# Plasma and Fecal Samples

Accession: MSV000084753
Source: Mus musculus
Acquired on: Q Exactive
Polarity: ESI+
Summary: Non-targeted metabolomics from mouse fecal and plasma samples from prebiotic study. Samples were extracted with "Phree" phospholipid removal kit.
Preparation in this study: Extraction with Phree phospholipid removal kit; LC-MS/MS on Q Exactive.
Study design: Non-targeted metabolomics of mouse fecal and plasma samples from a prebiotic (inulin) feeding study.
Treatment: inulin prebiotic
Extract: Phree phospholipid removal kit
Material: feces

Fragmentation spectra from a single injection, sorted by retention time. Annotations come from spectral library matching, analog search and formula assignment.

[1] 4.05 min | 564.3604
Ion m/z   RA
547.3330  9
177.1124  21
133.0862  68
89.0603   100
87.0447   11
Putatively dodecaethylene glycol (C24H50O13, [M+NH4]+): O(CCOCCOCCOCCO)CCOCCOCCOCCOCCOCCOCCOCCO. Belongs to Organic oxygen compounds > Organooxygen compounds.
Peak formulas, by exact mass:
  m/z 547.3330 C24H51O13+ (loss of NH3)
  m/z 177.1124 C8H17O4+ from *CCOCCOCCOCCO
  m/z 133.0862 C6H13O3+ from *CCOCCOCCO
  m/z 89.0603 C4H9O2+ from *CCOCCO
  m/z 87.0447 C4H7O2+

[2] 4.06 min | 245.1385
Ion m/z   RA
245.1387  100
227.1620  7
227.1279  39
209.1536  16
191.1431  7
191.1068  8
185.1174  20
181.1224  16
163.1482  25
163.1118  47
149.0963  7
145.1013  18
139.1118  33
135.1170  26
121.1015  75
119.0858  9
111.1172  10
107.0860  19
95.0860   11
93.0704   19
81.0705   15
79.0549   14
Ion formula C12H21O5+; adduct and structure open. (p = 1.00).
Peak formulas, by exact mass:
  m/z 245.1387 precursor
  m/z 227.1279 C12H19O4+ (loss of H2O)
  m/z 191.1068 C12H15O2+ (loss of 3 H2O)
  m/z 185.1174 C10H17O3+ (loss of C2H4O2)
  m/z 181.1224 C11H17O2+ (loss of CH2O2 + H2O)
  m/z 163.1118 C11H15O+ (loss of CH6O4)
  m/z 149.0963 C10H13O+ (loss of C2H8O4)
  m/z 145.1013 C11H13+ (loss of CH8O5)
  m/z 139.1118 C9H15O+ (loss of C3H6O4)
  m/z 135.1170 C10H15+ (loss of C2H6O5)
  m/z 119.0858 C9H11+ (loss of C3H10O5)
  m/z 111.1172 C8H15+ (loss of C4H6O5)
  m/z 107.0860 C8H11+ (loss of C4H10O5)
  m/z 95.0860 C7H11+ (loss of C5H10O5)
  m/z 93.0704 C7H9+ (loss of C5H12O5)
  m/z 81.0705 C6H9+ (loss of C6H12O5)
  m/z 79.0549 C6H7+ (loss of C6H14O5)

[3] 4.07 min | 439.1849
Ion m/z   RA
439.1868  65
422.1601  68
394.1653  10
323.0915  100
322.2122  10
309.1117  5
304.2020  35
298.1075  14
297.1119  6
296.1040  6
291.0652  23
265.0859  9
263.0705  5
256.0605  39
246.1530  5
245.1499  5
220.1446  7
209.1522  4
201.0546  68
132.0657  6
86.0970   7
Ion formula C24H27N2O6+; adduct and structure open. (p = 0.97).
Peak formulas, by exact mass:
  m/z 439.1868 precursor
  m/z 422.1601 C24H24NO6+ (loss of NH3)
  m/z 394.1653 C23H24NO5+ (loss of CH3NO)
  m/z 323.0915 C19H15O5+ (loss of C5H12N2O)
  m/z 309.1117 C19H17O4+ (loss of C5H10N2O2)
  m/z 298.1075 C17H16NO4+ (loss of C7H11NO2)
  m/z 297.1119 C18H17O4+ (loss of C6H10N2O2)
  m/z 291.0652 C18H11O4+ (loss of C6H16N2O2)
  m/z 265.0859 C17H13O3+ (loss of C7H14N2O3)
  m/z 263.0705 C17H11O3+ (loss of C7H16N2O3)
  m/z 256.0605 C14H10NO4+ (loss of C10H17NO2)
  m/z 201.0546 C12H9O3+
  m/z 132.0657 C5H10NO3+
  m/z 86.0970 C5H12N+

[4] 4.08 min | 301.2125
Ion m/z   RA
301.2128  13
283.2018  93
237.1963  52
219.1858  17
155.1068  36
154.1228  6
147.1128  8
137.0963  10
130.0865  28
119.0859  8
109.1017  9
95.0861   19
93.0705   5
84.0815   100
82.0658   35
C15H29N2O4+; most likely C15H28N2O4 as [M+H]+. No structure assigned. Likely class: Carboxylic acids and derivatives. (p = 0.85).
Peak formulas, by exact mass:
  m/z 301.2128 precursor
  m/z 283.2018 C15H27N2O3+ (loss of H2O)
  m/z 237.1963 C14H25N2O+ (loss of CH2O2 + H2O)
  m/z 219.1858 C14H23N2+ (loss of CH6O4)
  m/z 155.1068 C9H15O2+ (loss of C6H14N2O2)
  m/z 154.1228 C9H16NO+ (loss of C6H13NO3)
  m/z 147.1128 C6H15N2O2+ (loss of C9H14O2)
  m/z 137.0963 C9H13O+ (loss of C6H16N2O3)
  m/z 130.0865 C6H12NO2+ (loss of C9H17NO2)
  m/z 119.0859 C9H11+ (loss of C6H18N2O4)
  m/z 109.1017 C8H13+ (loss of C7H16N2O4)
  m/z 95.0861 C7H11+
  m/z 93.0705 C7H9+
  m/z 84.0815 C5H10N+
  m/z 82.0658 C5H8N+

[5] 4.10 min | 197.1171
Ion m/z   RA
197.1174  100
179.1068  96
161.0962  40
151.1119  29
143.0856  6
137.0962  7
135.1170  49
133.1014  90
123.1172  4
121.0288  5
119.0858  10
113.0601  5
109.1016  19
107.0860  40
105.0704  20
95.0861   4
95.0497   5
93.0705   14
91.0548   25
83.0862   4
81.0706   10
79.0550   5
Putatively Loliolide (C11H16O3, [M+H]+): CC1(C)CC(O)CC2(C)OC(=O)C=C12. Class: Benzofurans.
Peak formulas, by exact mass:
  m/z 197.1174 precursor
  m/z 179.1068 C11H15O2+ (loss of H2O)
  m/z 161.0962 C11H13O+ (loss of 2 H2O)
  m/z 151.1119 C10H15O+ (loss of CH2O2)
  m/z 143.0856 C11H11+ (loss of 3 H2O)
  m/z 137.0962 C9H13O+ (loss of C2H4O2)
  m/z 135.1170 C10H15+ (loss of CH2O3)
  m/z 133.1014 C10H13+ (loss of CH2O2 + H2O)
  m/z 123.1172 C9H15+ (loss of C2H2O3)
  m/z 119.0858 C9H11+ (loss of C2H6O3)
  m/z 113.0601 C6H9O2+ (loss of C5H8O)
  m/z 109.1016 C8H13+ (loss of C3H4O3)
  m/z 107.0860 C8H11+ (loss of C3H6O3)
  m/z 105.0704 C8H9+ (loss of C3H8O3)
  m/z 95.0861 C7H11+ (loss of C4H6O3)
  m/z 95.0497 C6H7O+ (loss of C5H10O2)
  m/z 93.0705 C7H9+ (loss of C4H8O3)
  m/z 91.0548 C7H7+ (loss of C4H10O3)
  m/z 81.0706 C6H9+ (loss of C5H8O3)
  m/z 79.0550 C6H7+ (loss of C5H10O3)

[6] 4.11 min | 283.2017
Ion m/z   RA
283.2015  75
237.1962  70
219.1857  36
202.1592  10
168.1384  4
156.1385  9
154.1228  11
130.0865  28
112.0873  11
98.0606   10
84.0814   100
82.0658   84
Ion formula C15H27N2O3+; adduct and structure open. Likely class: Carboxylic acids and derivatives. (p = 0.96).
Peak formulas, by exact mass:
  m/z 283.2015 precursor
  m/z 237.1962 C14H25N2O+ (loss of CH2O2)
  m/z 219.1857 C14H23N2+ (loss of CH2O2 + H2O)
  m/z 202.1592 C14H20N+ (loss of CH7NO3)
  m/z 168.1384 C10H18NO+ (loss of C5H9NO2)
  m/z 156.1385 C9H18NO+ (loss of C6H9NO2)
  m/z 154.1228 C9H16NO+ (loss of C6H11NO2)
  m/z 130.0865 C6H12NO2+ (loss of C9H15NO)
  m/z 98.0606 C5H8NO+ (loss of C10H19NO2)
  m/z 84.0814 C5H10N+ (loss of C10H17NO3)
  m/z 82.0658 C5H8N+

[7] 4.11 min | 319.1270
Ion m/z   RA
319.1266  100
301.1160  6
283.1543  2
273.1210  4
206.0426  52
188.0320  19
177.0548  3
C14H20N2NaO5+; most likely C14H20N2O5 as [M+Na]+. No structure assigned. Likely class: Carboxylic acids and derivatives. (p = 0.96).
Peak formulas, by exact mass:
  m/z 319.1266 precursor
  m/z 301.1160 C14H18N2NaO4+ (loss of H2O)
  m/z 273.1210 C13H18N2NaO3+ (loss of CH2O2)
  m/z 206.0426 C8H9NNaO4+ (loss of C6H11NO)
  m/z 188.0320 C8H7NNaO3+ (loss of C6H13NO2)
  m/z 177.0548 C10H9O3+ (loss of C4H11N2NaO2)
Possible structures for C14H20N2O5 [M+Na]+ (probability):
  CCC(C)C(NC(=O)CCCN1C(=O)C=CC1=O)C(=O)O (in silico) 0.06
  CC(C)CC(NC(=O)CCCN1C(=O)C=CC1=O)C(=O)O (in silico) 0.05
  something else 0.89

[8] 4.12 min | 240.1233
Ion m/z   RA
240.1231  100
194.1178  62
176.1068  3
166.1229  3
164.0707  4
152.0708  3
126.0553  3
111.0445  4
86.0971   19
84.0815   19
C12H18NO4+; most likely C12H17NO4 as [M+H]+. No structure assigned. Likely class: Carboxylic acids and derivatives. (p = 0.82).
Peak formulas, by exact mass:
  m/z 240.1231 precursor
  m/z 194.1178 C11H16NO2+ (loss of CH2O2)
  m/z 176.1068 C11H14NO+ (loss of CH2O2 + H2O)
  m/z 166.1229 C10H16NO+ (loss of C2H2O3)
  m/z 164.0707 C9H10NO2+ (loss of C3H8O2)
  m/z 152.0708 C8H10NO2+ (loss of C4H8O2)
  m/z 126.0553 C6H8NO2+ (loss of C6H10O2)
  m/z 111.0445 C6H7O2+ (loss of C6H11NO2)
  m/z 86.0971 C5H12N+ (loss of C7H6O4)
  m/z 84.0815 C5H10N+ (loss of C7H8O4)

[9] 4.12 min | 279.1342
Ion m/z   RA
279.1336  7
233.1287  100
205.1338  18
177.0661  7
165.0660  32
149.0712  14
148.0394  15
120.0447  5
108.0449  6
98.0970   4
Ion formula C14H19N2O4+; adduct and structure open. Likely class: Carboxylic acids and derivatives. (p = 0.99).
Peak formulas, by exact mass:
  m/z 279.1336 precursor
  m/z 233.1287 C13H17N2O2+ (loss of CH2O2)
  m/z 205.1338 C12H17N2O+ (loss of C2H2O3)
  m/z 177.0661 C9H9N2O2+ (loss of C5H10O2)
  m/z 165.0660 C8H9N2O2+ (loss of C6H10O2)
  m/z 149.0712 C8H9N2O+ (loss of C6H10O3)
  m/z 148.0394 C8H6NO2+ (loss of C6H13NO2)
  m/z 120.0447 C7H6NO+ (loss of C7H13NO3)
  m/z 108.0449 C6H6NO+ (loss of C8H13NO3)
  m/z 98.0970 C6H12N+ (loss of C8H7NO4)

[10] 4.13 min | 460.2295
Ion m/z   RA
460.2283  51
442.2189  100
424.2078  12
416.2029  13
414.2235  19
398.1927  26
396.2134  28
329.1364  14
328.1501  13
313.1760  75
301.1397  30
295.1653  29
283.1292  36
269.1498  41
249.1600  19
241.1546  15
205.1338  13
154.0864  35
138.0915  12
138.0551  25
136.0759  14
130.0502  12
Ion C20H34N3O9+; neutral C20H33N3O9, RDBE 6; structure open.
Peak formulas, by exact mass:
  m/z 460.2283 precursor
  m/z 442.2189 C20H32N3O8+ (loss of H2O)
  m/z 424.2078 C20H30N3O7+ (loss of 2 H2O)
  m/z 416.2029 C18H30N3O8+ (loss of C2H4O)
  m/z 414.2235 C19H32N3O7+ (loss of CH2O2)
  m/z 398.1927 C18H28N3O7+ (loss of C2H6O2)
  m/z 396.2134 C19H30N3O6+ (loss of CH2O2 + H2O)
  m/z 329.1364 C14H21N2O7+ (loss of C6H13NO2)
  m/z 328.1501 C14H22N3O6+ (loss of C6H12O3)
  m/z 313.1760 C15H25N2O5+ (loss of C5H9NO4)
  m/z 301.1397 C13H21N2O6+ (loss of C7H13NO3)
  m/z 295.1653 C15H23N2O4+ (loss of C5H11NO5)
  m/z 283.1292 C13H19N2O5+ (loss of C7H15NO4)
  m/z 269.1498 C13H21N2O4+ (loss of C7H13NO5)
  m/z 249.1600 C14H21N2O2+
  m/z 241.1546 C12H21N2O3+
  m/z 205.1338 C12H17N2O+
  m/z 154.0864 C8H12NO2+
  m/z 138.0915 C8H12NO+
  m/z 138.0551 C7H8NO2+
  m/z 136.0759 C8H10NO+
  m/z 130.0502 C5H8NO3+

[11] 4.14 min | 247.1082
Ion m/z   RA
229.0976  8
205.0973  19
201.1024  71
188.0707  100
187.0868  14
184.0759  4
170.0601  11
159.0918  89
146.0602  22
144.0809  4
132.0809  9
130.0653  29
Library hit: N-Acetyltryptophan; C13H14N2O3; [M+H]+; CC(O)=NC(Cc1c[nH]c2ccccc12)C(=O)O. Compound class: Organic acids and derivatives > Carboxylic acids and derivatives.
Peak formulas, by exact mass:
  m/z 229.0976 C13H13N2O2+ (loss of H2O)
  m/z 205.0973 C11H13N2O2+ (loss of C2H2O)
  m/z 201.1024 C12H13N2O+ (loss of CH2O2)
  m/z 188.0707 C11H10NO2+ from *C(Cc1c[nH]c2ccccc12)C(=O)O
  m/z 187.0868 C11H11N2O+ (loss of C2H4O2)
  m/z 184.0759 C12H10NO+ (loss of CH5NO2)
  m/z 170.0601 C11H8NO+ (loss of C2H7NO2)
  m/z 159.0918 C10H11N2+ tryptophan immonium
  m/z 146.0602 C9H8NO+ (loss of C4H7NO2)
  m/z 144.0809 C10H10N+ (loss of C3H5NO3)
  m/z 132.0809 C9H10N+ from *Cc1c[nH]c2ccccc12
  m/z 130.0653 C9H8N+ indolylmethyl (quinolinium)

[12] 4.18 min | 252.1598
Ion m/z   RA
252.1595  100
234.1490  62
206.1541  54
C14H22NO3+; most likely C14H21NO3 as [M+H]+. No structure assigned. (p = 0.93).
Peak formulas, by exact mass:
  m/z 252.1595 precursor
  m/z 234.1490 C14H20NO2+ (loss of H2O)
  m/z 206.1541 C13H20NO+ (loss of CH2O2)
Possible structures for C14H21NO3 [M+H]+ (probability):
  CC(C)CC(NCCc1ccc(O)cc1)C(=O)O 0.10
  8-(5-hydroxy-6-methyl-2-pyridinyl)octanoic acid, Cc1nc(CCCCCCCC(=O)O)ccc1O 0.06
  2-[(2-hydroxy-2-phenylethyl)amino]-4-methylpentanoic acid, CC(C)CC(NCC(O)c1ccccc1)C(=O)O 0.05
  something else 0.79

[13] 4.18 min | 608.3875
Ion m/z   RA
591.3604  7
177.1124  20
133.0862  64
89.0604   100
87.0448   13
C26H54O14, [M+NH4]+: HO-PEG13-OH or an isomer (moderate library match). OCCOCCOCCOCCOCCOCCOCCOCCOCCOCCOCCOCCOCCO.
Peak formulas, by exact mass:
  m/z 177.1124 C8H17O4+
  m/z 133.0862 C6H13O3+
  m/z 89.0604 C4H9O2+
  m/z 87.0448 C4H7O2+

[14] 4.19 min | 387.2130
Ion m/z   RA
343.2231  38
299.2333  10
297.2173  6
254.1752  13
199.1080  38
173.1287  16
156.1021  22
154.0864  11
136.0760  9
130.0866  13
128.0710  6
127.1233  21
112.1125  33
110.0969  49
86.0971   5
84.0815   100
Formula only (level 4): C18H30N2O7, [M+H]+.
Peak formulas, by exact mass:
  m/z 343.2231 C17H31N2O5+ (loss of CO2)
  m/z 299.2333 C16H31N2O3+ (loss of C2O4)
  m/z 297.2173 C16H29N2O3+ (loss of C2H2O4)
  m/z 254.1752 C14H24NO3+ (loss of C4H7NO4)
  m/z 199.1080 C9H15N2O3+ (loss of C9H16O4)
  m/z 173.1287 C8H17N2O2+
  m/z 156.1021 C8H14NO2+
  m/z 154.0864 C8H12NO2+
  m/z 136.0760 C8H10NO+
  m/z 130.0866 C6H12NO2+
  m/z 128.0710 C6H10NO2+
  m/z 127.1233 C7H15N2+
  m/z 112.1125 C7H14N+
  m/z 110.0969 C7H12N+
  m/z 86.0971 C5H12N+
  m/z 84.0815 C5H10N+

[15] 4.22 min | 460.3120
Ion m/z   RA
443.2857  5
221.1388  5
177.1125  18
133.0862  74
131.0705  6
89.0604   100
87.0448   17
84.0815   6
C20H46NO10+; most likely C20H42O10 as [M+NH4]+. No structure assigned. Likely class: Organooxygen compounds. (p = 0.95).
Peak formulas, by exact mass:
  m/z 443.2857 C20H43O10+ (loss of NH3)
  m/z 221.1388 C10H21O5+
  m/z 177.1125 C8H17O4+
  m/z 133.0862 C6H13O3+
  m/z 131.0705 C6H11O3+
  m/z 89.0604 C4H9O2+
  m/z 87.0448 C4H7O2+
Possible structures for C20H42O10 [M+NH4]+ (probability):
  OCCOCCOCCOCCOCCCCOCCOCCOCCOCCO 0.48
  PEG-10EO, CCOCCOCCOCCOCCOCCOCCOCCOCCOCCO 0.08
  something else 0.44

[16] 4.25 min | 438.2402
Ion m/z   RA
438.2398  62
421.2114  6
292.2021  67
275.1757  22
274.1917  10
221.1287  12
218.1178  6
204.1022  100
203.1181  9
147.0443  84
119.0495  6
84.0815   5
Tentative: Dicoumaroyl Spermidine (C25H31N3O4, [M+H]+), O=C(C=Cc1ccc(O)cc1)NCCCCNCCCNC(=O)C=Cc1ccc(O)cc1, or a close isomer. Class: Benzenoids > Benzene and substituted derivatives.
Peak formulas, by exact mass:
  m/z 438.2398 precursor
  m/z 421.2114 C25H29N2O4+ (loss of NH3)
  m/z 292.2021 C16H26N3O2+ (loss of C9H6O2)
  m/z 275.1757 C16H23N2O2+ (loss of C9H9NO2)
  m/z 274.1917 C16H24N3O+ (loss of C9H8O3)
  m/z 221.1287 C12H17N2O2+
  m/z 204.1022 C12H14NO2+
  m/z 203.1181 C12H15N2O+
  m/z 147.0443 C9H7O2+
  m/z 119.0495 C8H7O+

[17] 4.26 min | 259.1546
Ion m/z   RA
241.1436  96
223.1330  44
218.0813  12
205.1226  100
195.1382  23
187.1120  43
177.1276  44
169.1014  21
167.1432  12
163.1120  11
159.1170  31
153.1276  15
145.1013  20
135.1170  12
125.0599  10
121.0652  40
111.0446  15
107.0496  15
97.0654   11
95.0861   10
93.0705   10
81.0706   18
C13H23O5+; most likely C13H22O5 as [M+H]+. No structure assigned. (p = 0.98).
Peak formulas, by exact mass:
  m/z 241.1436 C13H21O4+ (loss of H2O)
  m/z 223.1330 C13H19O3+ (loss of 2 H2O)
  m/z 205.1226 C13H17O2+ (loss of 3 H2O)
  m/z 195.1382 C12H19O2+ (loss of CH2O2 + H2O)
  m/z 187.1120 C13H15O+ (loss of H8O4)
  m/z 177.1276 C12H17O+ (loss of CH6O4)
  m/z 169.1014 C13H13+ (loss of H10O5)
  m/z 167.1432 C11H19O+ (loss of C2H4O4)
  m/z 163.1120 C11H15O+ (loss of C2H8O4)
  m/z 159.1170 C12H15+ (loss of CH8O5)
  m/z 153.1276 C10H17O+ (loss of C3H6O4)
  m/z 145.1013 C11H13+ (loss of C2H10O5)
  m/z 135.1170 C10H15+ (loss of C3H8O5)
  m/z 125.0599 C7H9O2+ (loss of C6H14O3)
  m/z 121.0652 C8H9O+ (loss of C5H14O4)
  m/z 111.0446 C6H7O2+ (loss of C7H16O3)
  m/z 107.0496 C7H7O+ (loss of C6H16O4)
  m/z 97.0654 C6H9O+ (loss of C7H14O4)
  m/z 95.0861 C7H11+ (loss of C6H12O5)
  m/z 93.0705 C7H9+ (loss of C6H14O5)
  m/z 81.0706 C6H9+ (loss of C7H14O5)
Possible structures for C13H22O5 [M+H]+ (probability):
  O=C(O)CCCCCCCCC(=O)CCC(=O)O (in silico) 0.12
  7-oxotridecanedioic acid, O=C(O)CCCCCC(=O)CCCCCC(=O)O 0.04
  something else 0.84

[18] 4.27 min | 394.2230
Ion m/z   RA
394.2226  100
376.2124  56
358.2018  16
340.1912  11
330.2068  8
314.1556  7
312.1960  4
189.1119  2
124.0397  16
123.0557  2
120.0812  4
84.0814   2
Tentative composition C21H32NO6+. (p = 0.79).
Peak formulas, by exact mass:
  m/z 394.2226 precursor
  m/z 376.2124 C21H30NO5+ (loss of H2O)
  m/z 358.2018 C21H28NO4+ (loss of 2 H2O)
  m/z 340.1912 C21H26NO3+ (loss of 3 H2O)
  m/z 330.2068 C20H28NO3+ (loss of CH2O2 + H2O)
  m/z 312.1960 C20H26NO2+ (loss of CH6O4)
  m/z 189.1119 C9H17O4+
  m/z 124.0397 C6H6NO2+
  m/z 120.0812 C8H10N+
  m/z 84.0814 C5H10N+

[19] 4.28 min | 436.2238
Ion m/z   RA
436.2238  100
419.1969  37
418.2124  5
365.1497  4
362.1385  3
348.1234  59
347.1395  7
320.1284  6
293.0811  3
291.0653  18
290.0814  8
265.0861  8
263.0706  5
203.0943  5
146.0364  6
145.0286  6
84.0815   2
C25H30N3O4+; most likely C25H29N3O4 as [M+H]+. No structure assigned. (p = 0.96).
Peak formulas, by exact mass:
  m/z 436.2238 precursor
  m/z 419.1969 C25H27N2O4+ (loss of NH3)
  m/z 418.2124 C25H28N3O3+ (loss of H2O)
  m/z 365.1497 C21H21N2O4+ (loss of C4H9N)
  m/z 362.1385 C22H20NO4+ (loss of C3H10N2)
  m/z 348.1234 C21H18NO4+ (loss of C4H12N2)
  m/z 347.1395 C21H19N2O3+ (loss of C4H11NO)
  m/z 320.1284 C20H18NO3+ (loss of C5H12N2O)
  m/z 293.0811 C18H13O4+ (loss of C7H17N3)
  m/z 291.0653 C18H11O4+ (loss of C7H19N3)
  m/z 290.0814 C18H12NO3+ (loss of C7H18N2O)
  m/z 265.0861 C17H13O3+ (loss of C8H17N3O)
  m/z 263.0706 C17H11O3+ (loss of C8H19N3O)
  m/z 145.0286 C9H5O2+
  m/z 84.0815 C5H10N+
Possible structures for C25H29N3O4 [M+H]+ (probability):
  Cadabicine, O=C1C=Cc2ccc(O)c(c2)Oc2ccc(cc2)C=CC(=O)NCCCNCCCCN1 0.28
  O=C1C=Cc2ccc(cc2)Oc2cc(ccc2O)C=CC(=O)NCCCNCCCCN1 (in silico) 0.08
  something else 0.64

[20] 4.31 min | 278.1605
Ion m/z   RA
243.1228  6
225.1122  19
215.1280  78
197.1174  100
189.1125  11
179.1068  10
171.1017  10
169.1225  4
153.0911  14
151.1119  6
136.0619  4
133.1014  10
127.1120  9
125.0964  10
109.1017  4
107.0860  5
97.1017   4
C12H24NO6+; most likely C12H20O6 as [M+NH4]+. No structure assigned. (p = 0.96).
Peak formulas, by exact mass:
  m/z 243.1228 C12H19O5+ (loss of H2O + NH3)
  m/z 225.1122 C12H17O4+ (loss of 2 H2O + NH3)
  m/z 215.1280 C11H19O4+ (loss of CH5NO2)
  m/z 197.1174 C11H17O3+ (loss of CH7NO3)
  m/z 189.1125 C9H17O4+ (loss of C3H7NO2)
  m/z 179.1068 C11H15O2+ (loss of CH9NO4)
  m/z 171.1017 C9H15O3+ (loss of C3H9NO3)
  m/z 169.1225 C10H17O2+ (loss of C2H7NO4)
  m/z 153.0911 C9H13O2+ (loss of C3H11NO4)
  m/z 151.1119 C10H15O+ (loss of C2H9NO5)
  m/z 133.1014 C10H13+ (loss of C2H11NO6)
  m/z 127.1120 C8H15O+ (loss of C4H9NO5)
  m/z 125.0964 C8H13O+ (loss of C4H11NO5)
  m/z 109.1017 C8H13+ (loss of C4H11NO6)
  m/z 107.0860 C8H11+ (loss of C4H13NO6)
  m/z 97.1017 C7H13+ (loss of C5H11NO6)
Possible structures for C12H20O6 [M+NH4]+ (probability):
  O=C(O)CCCCCCCC(=O)CC(O)C(=O)O (in silico) 0.14
  8-[(2S,4S)-2,4-dihydroxy-3-oxooxolan-2-yl]octanoic acid, O=C(O)CCCCCCCC1(O)OCC(O)C1=O 0.09
  something else 0.77

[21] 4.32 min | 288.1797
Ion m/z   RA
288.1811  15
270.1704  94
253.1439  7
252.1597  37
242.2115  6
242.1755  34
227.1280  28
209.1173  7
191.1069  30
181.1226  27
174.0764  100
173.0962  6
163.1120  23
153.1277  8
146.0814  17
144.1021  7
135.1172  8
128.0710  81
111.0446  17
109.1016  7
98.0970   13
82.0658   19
Ion formula C14H26NO5+; adduct and structure open. (p = 0.99).
Peak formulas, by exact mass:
  m/z 288.1811 precursor
  m/z 270.1704 C14H24NO4+ (loss of H2O)
  m/z 253.1439 C14H21O4+ (loss of H2O + NH3)
  m/z 252.1597 C14H22NO3+ (loss of 2 H2O)
  m/z 242.1755 C13H24NO3+ (loss of CH2O2)
  m/z 227.1280 C12H19O4+ (loss of C2H7NO)
  m/z 209.1173 C12H17O3+ (loss of C2H9NO2)
  m/z 191.1069 C12H15O2+ (loss of C2H11NO3)
  m/z 181.1226 C11H17O2+ (loss of C3H9NO3)
  m/z 174.0764 C7H12NO4+ (loss of C7H14O)
  m/z 173.0962 C12H13O+ (loss of C2H13NO4)
  m/z 163.1120 C11H15O+ (loss of C3H11NO4)
  m/z 153.1277 C10H17O+ (loss of C4H9NO4)
  m/z 146.0814 C6H12NO3+ (loss of C8H14O2)
  m/z 144.1021 C7H14NO2+ (loss of C7H12O3)
  m/z 135.1172 C10H15+ (loss of C4H11NO5)
  m/z 128.0710 C6H10NO2+ (loss of C8H16O3)
  m/z 111.0446 C6H7O2+ (loss of C8H19NO3)
  m/z 109.1016 C8H13+ (loss of C6H13NO5)
  m/z 98.0970 C6H12N+ (loss of C8H14O5)
  m/z 82.0658 C5H8N+

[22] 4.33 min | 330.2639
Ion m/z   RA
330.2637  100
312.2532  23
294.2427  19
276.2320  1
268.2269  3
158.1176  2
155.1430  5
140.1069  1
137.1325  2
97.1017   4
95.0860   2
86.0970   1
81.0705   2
C18H36NO4+; most likely C18H35NO4 as [M+H]+. No structure assigned. (p = 0.85).
Peak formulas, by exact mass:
  m/z 330.2637 precursor
  m/z 312.2532 C18H34NO3+ (loss of H2O)
  m/z 294.2427 C18H32NO2+ (loss of 2 H2O)
  m/z 276.2320 C18H30NO+ (loss of 3 H2O)
  m/z 268.2269 C16H30NO2+ (loss of C2H6O2)
  m/z 158.1176 C8H16NO2+ (loss of C10H20O2)
  m/z 155.1430 C10H19O+ (loss of C8H17NO3)
  m/z 140.1069 C8H14NO+ (loss of C10H22O3)
  m/z 137.1325 C10H17+ (loss of C8H19NO4)
  m/z 97.1017 C7H13+
  m/z 95.0860 C7H11+
  m/z 86.0970 C5H12N+
  m/z 81.0705 C6H9+

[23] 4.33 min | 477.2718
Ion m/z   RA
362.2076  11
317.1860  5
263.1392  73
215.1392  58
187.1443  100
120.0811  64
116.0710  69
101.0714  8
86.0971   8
C24H37N4O6+; most likely C24H36N4O6 as [M+H]+. No structure assigned. Likely class: Polypeptides. (p = 0.99).
Peak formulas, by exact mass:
  m/z 362.2076 C19H28N3O4+ (loss of C5H9NO2)
  m/z 317.1860 C18H25N2O3+ (loss of C6H12N2O3)
  m/z 263.1392 C14H19N2O3+
  m/z 215.1392 C10H19N2O3+
  m/z 187.1443 C9H19N2O2+
  m/z 120.0811 C8H10N+
  m/z 116.0710 C5H10NO2+
  m/z 101.0714 C4H9N2O+
  m/z 86.0971 C5H12N+
Possible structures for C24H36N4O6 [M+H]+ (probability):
  CCC(C)C(NC(=O)C(N)C(C)O)C(=O)NC(Cc1ccccc1)C(=O)N1CCCC1C(=O)O (in silico) 0.19
  CC(C)CC(NC(=O)C(N)C(C)O)C(=O)NC(Cc1ccccc1)C(=O)N1CCCC1C(=O)O (in silico) 0.03
  something else 0.78

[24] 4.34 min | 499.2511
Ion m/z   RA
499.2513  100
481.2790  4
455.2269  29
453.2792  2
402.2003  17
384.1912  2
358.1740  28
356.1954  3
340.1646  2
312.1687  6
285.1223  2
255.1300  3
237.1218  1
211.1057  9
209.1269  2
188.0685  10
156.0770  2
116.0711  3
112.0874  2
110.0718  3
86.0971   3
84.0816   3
C24H36N4NaO6+; most likely C24H36N4O6 as [M+Na]+. No structure assigned. (p = 0.93).
Peak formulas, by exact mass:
  m/z 499.2513 precursor
  m/z 455.2269 C22H32N4NaO5+ (loss of C2H4O)
  m/z 402.2003 C19H29N3NaO5+ (loss of C5H7NO)
  m/z 358.1740 C17H25N3NaO4+ (loss of C7H11NO2)
  m/z 356.1954 C18H27N3NaO3+ (loss of C6H9NO3)
  m/z 340.1646 C17H23N3NaO3+ (loss of C7H13NO3)
  m/z 312.1687 C16H23N3NaO2+ (loss of C8H13NO4)
  m/z 285.1223 C14H18N2NaO3+
  m/z 255.1300 C7H19N4O6+
  m/z 237.1218 C10H18N2NaO3+
  m/z 211.1057 C8H16N2NaO3+
  m/z 209.1269 C9H18N2NaO2+
  m/z 188.0685 C9H11NNaO2+
  m/z 156.0770 C6H10N3O2+
  m/z 116.0711 C5H10NO2+
  m/z 112.0874 C5H10N3+
  m/z 110.0718 C5H8N3+
  m/z 86.0971 C5H12N+
  m/z 84.0816 C5H10N+
Possible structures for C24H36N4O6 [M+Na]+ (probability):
  CCC(C)C(N)C(=O)NC(C(=O)NC(Cc1ccccc1)C(=O)N1CCCC1C(=O)O)C(C)O (in silico) 0.10
  CCC(C)C(NC(=O)C(N)C(C)O)C(=O)NC(Cc1ccccc1)C(=O)N1CCCC1C(=O)O (in silico) 0.04
  something else 0.86

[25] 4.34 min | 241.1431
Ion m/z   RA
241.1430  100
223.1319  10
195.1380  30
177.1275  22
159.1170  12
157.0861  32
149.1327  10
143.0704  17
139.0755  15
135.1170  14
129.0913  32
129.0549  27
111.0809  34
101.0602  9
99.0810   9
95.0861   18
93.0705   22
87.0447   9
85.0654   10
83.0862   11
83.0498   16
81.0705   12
C13H21O4+; most likely C13H20O4 as [M+H]+. No structure assigned. (p = 0.89).
Peak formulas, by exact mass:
  m/z 241.1430 precursor
  m/z 195.1380 C12H19O2+ (loss of CH2O2)
  m/z 177.1275 C12H17O+ (loss of CH2O2 + H2O)
  m/z 159.1170 C12H15+ (loss of CH6O4)
  m/z 157.0861 C8H13O3+ (loss of C5H8O)
  m/z 149.1327 C11H17+ (loss of C2H4O4)
  m/z 143.0704 C7H11O3+ (loss of C6H10O)
  m/z 139.0755 C8H11O2+ (loss of C5H10O2)
  m/z 135.1170 C10H15+ (loss of C3H6O4)
  m/z 129.0913 C7H13O2+ (loss of C6H8O2)
  m/z 129.0549 C6H9O3+ (loss of C7H12O)
  m/z 111.0809 C7H11O+ (loss of C6H10O3)
  m/z 101.0602 C5H9O2+ (loss of C8H12O2)
  m/z 99.0810 C6H11O+ (loss of C7H10O3)
  m/z 95.0861 C7H11+ (loss of C6H10O4)
  m/z 93.0705 C7H9+ (loss of C6H12O4)
  m/z 87.0447 C4H7O2+ (loss of C9H14O2)
  m/z 85.0654 C5H9O+ (loss of C8H12O3)
  m/z 83.0862 C6H11+ (loss of C7H10O4)
  m/z 83.0498 C5H7O+ (loss of C8H14O3)
  m/z 81.0705 C6H9+ (loss of C7H12O4)
